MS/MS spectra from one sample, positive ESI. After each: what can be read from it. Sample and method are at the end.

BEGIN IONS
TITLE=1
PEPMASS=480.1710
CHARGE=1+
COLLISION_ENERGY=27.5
137.023 999 C7H5O3+
169.049 736 C8H9O4+
69.033 454 C4H5O+
85.028 370 C4H5O2+
97.028 285 C5H5O2+
115.039 237 C5H7O3+
133.049 235 C5H9O4+
87.044 234 C4H7O2+
70.065 224
137.059 180 C8H9O2+
84.081 169
57.034 166 C3H5O+
72.081 155
86.096 144
84.044 97
110.071 89
129.102 77
167.070 64 C9H11O3+
75.044 58 C3H7O2+
120.081 57
102.055 52
131.049 52 C9H7O+
189.090 44 C12H13O2+
107.049 42 C7H7O+
187.075 41 C12H11O2+
110.036 40
129.070 39
157.065 39
END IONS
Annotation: Ion formula C19H30NO13+; adduct and structure open.

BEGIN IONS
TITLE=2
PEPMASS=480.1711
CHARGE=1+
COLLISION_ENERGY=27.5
69.033 999 C4H5O+
85.028 700 C4H5O2+
169.049 585 C8H9O4+
97.028 574 C5H5O2+
86.096 431
115.039 358 C5H7O3+
87.044 353 C4H7O2+
111.044 314 C6H7O2+
133.049 268 C5H9O4+
420.115 236
237.027 234 C10H7NO6+•
151.039 219 C8H7O3+
57.034 211 C3H5O+
84.044 182
84.081 109
125.059 107 C7H9O2+
72.081 106
129.102 94
120.081 91
116.986 85
56.965 81
70.065 79
163.039 74 C9H7O3+
181.048 66 C9H9O4+
303.076 64
219.019 63
81.033 62 C5H5O+
123.043 61 C7H7O2+
END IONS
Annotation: Ion formula C19H30NO13+; adduct and structure open.

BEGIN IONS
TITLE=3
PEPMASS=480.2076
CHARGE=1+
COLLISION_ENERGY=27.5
137.059 999 C8H9O2+
85.028 535 C4H5O2+
71.049 509 C4H7O+
155.070 130 C8H11O3+
129.054 120 C6H9O3+
70.065 84
84.081 78
57.034 75 C3H5O+
122.036 70
123.044 66 C7H7O2+
147.065 59 C6H11O4+
84.044 51
129.102 50
86.096 43
83.049 32
167.070 32
72.081 30
177.018 29
110.071 28
69.033 27
120.081 25
138.063 25
75.044 24
164.091 23
179.070 22
END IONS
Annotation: Ion formula C20H34NO12+; adduct and structure open. Likely class: Organooxygen compounds.

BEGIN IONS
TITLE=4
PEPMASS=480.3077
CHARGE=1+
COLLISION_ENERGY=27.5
339.288 999 C21H39O3+
69.070 420 C5H9+
55.054 315 C4H7+
95.085 262 C7H11+
83.085 232 C6H11+
81.070 222 C6H9+
67.054 190 C5H7+
57.034 180 C3H5O+
57.070 153 C4H9+
93.070 148 C7H9+
97.101 136 C7H13+
121.101 119 C9H13+
109.101 88 C8H13+
79.054 87 C6H7+
135.116 68 C10H15+
71.085 65 C5H11+
107.085 64 C8H11+
308.293 32
111.117 29
340.293 26
97.064 24
85.101 23
150.849 22
END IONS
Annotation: [M+H]+ of LPE 18:1, C23H46NO7P (rule-based lipid annotation).

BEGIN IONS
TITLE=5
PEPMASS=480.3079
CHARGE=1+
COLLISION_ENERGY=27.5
339.289 999 C21H39O3+
69.070 456 C5H9+
62.060 307 C2H8NO+
55.054 305 C4H7+
81.070 215 C6H9+
83.085 205 C6H11+
95.085 195 C7H11+
67.054 180 C5H7+
308.294 161 C20H38NO+
462.298 129 C23H45NO6P+ (H2O lost)
98.984 127 H4O4P+
480.306 73 C23H47NO7P+ precursor
57.034 62 C3H5O+
97.101 58 C7H13+
57.070 56 C4H9+
93.070 52 C7H9+
135.117 52 C10H15+
109.101 49 C8H13+
155.010 46 C3H8O5P+
124.015 36
135.146 36
97.064 32
END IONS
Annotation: LPE 18:1, C23H46NO7P, [M+H]+; lysophosphatidylethanolamine by its class-specific fragments.

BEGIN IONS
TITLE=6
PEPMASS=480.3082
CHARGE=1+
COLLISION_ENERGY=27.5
104.107 999 C5H14NO+
184.073 997 C5H15NO4P+
86.096 782 C5H12N+
125.000 418 C2H6O4P+
480.307 279 C23H47NO7P+ precursor
60.081 246 C3H10N+
71.073 82
462.297 79 C23H45NO6P+ (H2O lost)
98.984 51 H4O4P+
55.054 30
67.054 29
69.070 29
97.065 27
121.101 26
79.054 24
83.085 24
93.070 20
107.085 20
END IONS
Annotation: lysophosphatidylcholine; LPC 15:1; C23H46NO7P; [M+H]+.

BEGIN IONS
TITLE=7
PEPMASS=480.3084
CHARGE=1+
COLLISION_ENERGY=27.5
184.073 999 C5H15NO4P+
86.096 486 C5H12N+
125.000 357 C2H6O4P+
60.081 101 C3H10N+
71.073 32
104.107 32
98.984 31
307.283 29
END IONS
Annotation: [M+H]+ of LPC 15:1, C23H46NO7P (rule-based lipid annotation).

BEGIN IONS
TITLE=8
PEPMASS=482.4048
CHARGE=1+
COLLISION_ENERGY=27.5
89.060 999
57.070 613 C4H9+
71.085 450 C5H11+
133.086 419
283.175 354 C12H27O7+
85.101 214 C6H13+
465.378 209 C25H53O7+ (NH3 lost)
177.112 130
69.070 54 C5H9+
55.054 50 C4H7+
107.070 46 C4H11O3+
83.085 21
END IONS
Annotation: Ion C25H56NO7+, likely [M+NH4]+ of C25H52O7; structure open. Likely class: Organooxygen compounds.
Ranked candidates for C25H52O7 [M+NH4]+: 30% CCCCCCCCCCCCCOCCOCCOCCOCCOCCOCCO | 11% CC(C)CCCCCCCCCCOCCOCCOCCOCCOCCOCCO | 59% other

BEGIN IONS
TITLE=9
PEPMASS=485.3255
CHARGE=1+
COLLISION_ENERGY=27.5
187.148 999 C14H19+
159.117 952 C12H15+
145.101 880 C11H13+
205.158 868 C14H21O+
107.086 685 C8H11+
133.101 682 C10H13+
173.132 647 C13H17+
105.070 584 C8H9+
119.085 581 C9H11+
147.117 565 C11H15+
95.085 529 C7H11+
131.085 511 C10H11+
393.315 497
189.163 454 C14H21+
81.070 440 C6H9+
233.153 438 C15H21O2+
161.132 409 C12H17+
69.070 373 C5H9+
121.101 351 C9H13+
163.111 350 C11H15O+
93.070 220 C7H9+
177.163 216 C13H21+
439.321 216 C29H43O3+ (CH2O2 lost)
175.147 203 C13H19+
135.116 194 C10H15+
171.116 137 C13H15+
185.131 135
55.054 132 C4H7+
END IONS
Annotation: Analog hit: Asiatic Acid | CC1CCC2(C(=O)O)CCC3(C)C(=CCC4C5(C)CC(O)C(O)C(C)(CO)C5CCC43C)C2C1C | [M+H-H2O]+ | delta +13.9793 | +O -H2. That gives C30H45O5+. Reads as CH2 oxidized to a carbonyl. The scaffold is a hypothesis.

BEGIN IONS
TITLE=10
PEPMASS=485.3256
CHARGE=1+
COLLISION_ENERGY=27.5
187.148 999 C14H19+
205.158 745 C14H21O+
145.101 659 C11H13+
393.315 625
107.085 563 C8H11+
119.085 556 C9H11+
95.085 487 C7H11+
131.086 472 C10H11+
105.070 470 C8H9+
133.101 462 C10H13+
159.117 448 C12H15+
121.101 420 C9H13+
173.132 419 C13H17+
189.164 404 C14H21+
147.117 349 C11H15+
81.070 339 C6H9+
177.163 297 C13H21+
233.153 297 C15H21O2+
175.148 288 C13H19+
439.320 282 C29H43O3+ (CH2O2 lost)
93.070 281 C7H9+
92.109 145
109.101 144 C8H13+
161.132 136 C12H17+
135.116 130 C10H15+
185.132 122
163.112 119 C11H15O+
171.117 94 C13H15+
END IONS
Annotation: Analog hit: Asiatic Acid | CC1CCC2(C(=O)O)CCC3(C)C(=CCC4C5(C)CC(O)C(O)C(C)(CO)C5CCC43C)C2C1C | [M+H-H2O]+ | delta +13.9793 | +O -H2. Ion formula C30H45O5+. The formula is firmer than the structure.

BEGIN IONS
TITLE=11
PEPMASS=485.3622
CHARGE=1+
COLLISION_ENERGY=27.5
119.085 999 C9H11+
145.101 967 C11H13+
95.085 963 C7H11+
121.101 754 C9H13+
107.085 743 C8H11+
105.070 668 C8H9+
109.101 615 C8H13+
81.070 583 C6H9+
133.101 583 C10H13+
93.070 570 C7H9+
159.117 560 C12H15+
407.328 490
187.148 430 C14H19+
186.967 375
204.978 368
131.085 338 C10H11+
157.101 317 C12H13+
147.116 309 C11H15+
135.116 308 C10H15+
425.340 306 C29H45O2+ (C2H4O2 lost)
161.132 302 C12H17+
123.116 291 C9H15+
67.054 278 C5H7+
201.163 262 C15H21+
175.148 257 C13H19+
171.117 245 C13H15+
205.159 148 C14H21O+
79.054 147 C6H7+
END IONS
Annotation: Ion formula C31H49O4+; adduct and structure open. Likely class: Prenol lipids.

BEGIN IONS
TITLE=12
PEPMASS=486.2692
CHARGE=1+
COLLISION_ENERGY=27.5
451.233 999 C24H35O8+ (H2O + NH3 lost)
325.128 975 C16H21O7+
415.210 767 C24H31O6+ (H9NO3 lost)
433.219 657
55.054 630 C4H7+
119.085 469 C9H11+
105.070 460 C8H9+
93.069 450 C7H9+
243.102 250 C15H15O3+
91.054 249 C7H7+
67.054 231 C5H7+
81.070 225 C6H9+
79.054 217 C6H7+
215.106 212 C14H15O2+
95.013 185 C5H3O2+
95.085 184 C7H11+
105.034 177 C7H5O+
289.107 177
131.085 176 C10H11+
95.049 170 C6H7O+
109.065 162 C7H9O+
133.101 161 C10H13+
133.065 160 C9H9O+
173.133 159 C13H17+
81.033 155 C5H5O+
121.101 154 C9H13+
145.064 150 C10H9O+
363.144 150
END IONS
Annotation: Ion C24H40NO9+, likely [M+NH4]+ of C24H36O9; structure open.

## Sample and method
Species named by the depositors: Manihot esculenta
Mass spectrometer: Q Exactive
Title: Reference metabolome of Manihot esculenta, several tissues, redundant spectra removed
